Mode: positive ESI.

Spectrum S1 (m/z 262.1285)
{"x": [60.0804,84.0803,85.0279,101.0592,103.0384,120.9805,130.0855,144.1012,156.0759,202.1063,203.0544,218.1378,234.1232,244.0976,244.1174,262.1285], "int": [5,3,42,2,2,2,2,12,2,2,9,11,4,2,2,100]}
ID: acylcarnitine; CAR 4:1;O2; C11H19NO6; [M+H]+. It comes off at 50 s.
Peak assignments: m/z 60.0804 C3H10N+; m/z 84.0803 C5H10N+; m/z 85.0279 C4H5O2+; m/z 101.0592 C5H9O2+; m/z 103.0384 C4H7O3+; m/z 130.0855 C6H12NO2+; m/z 144.1012 C7H14NO2+; m/z 202.1063 C9H16NO4+; m/z 203.0544 C8H11O6+; m/z 218.1378 C10H20NO4+; m/z 244.1174 C11H18NO5+; m/z 262.1285 C11H20NO6+ precursor

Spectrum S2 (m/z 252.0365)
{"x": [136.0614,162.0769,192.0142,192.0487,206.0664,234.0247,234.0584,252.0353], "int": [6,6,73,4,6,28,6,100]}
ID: C8H6N5O5+ fits the precursor and fragments; [M+H]+ of C8H5N5O5. Structure not assigned. It comes off at 51 s.
Peak assignments: m/z 136.0614 C5H6N5+; m/z 252.0353 C8H6N5O5+ precursor

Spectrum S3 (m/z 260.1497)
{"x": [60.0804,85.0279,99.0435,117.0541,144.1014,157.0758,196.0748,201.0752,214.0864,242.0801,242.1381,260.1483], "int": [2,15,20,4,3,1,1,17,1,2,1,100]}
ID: Level 3: CAR 5:1;O | C12H21NO5 | [M+H]+. It comes off at 58 s.
Peak assignments: m/z 60.0804 C3H10N+; m/z 85.0279 C4H5O2+; m/z 99.0435 C5H7O2+; m/z 117.0541 C5H9O3+; m/z 144.1014 C7H14NO2+; m/z 201.0752 C9H13O5+; m/z 242.1381 C12H20NO4+; m/z 260.1483 C12H22NO5+ precursor

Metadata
Source given for the study: environmental samples
Instrument: LTQ Orbitrap Elite
Study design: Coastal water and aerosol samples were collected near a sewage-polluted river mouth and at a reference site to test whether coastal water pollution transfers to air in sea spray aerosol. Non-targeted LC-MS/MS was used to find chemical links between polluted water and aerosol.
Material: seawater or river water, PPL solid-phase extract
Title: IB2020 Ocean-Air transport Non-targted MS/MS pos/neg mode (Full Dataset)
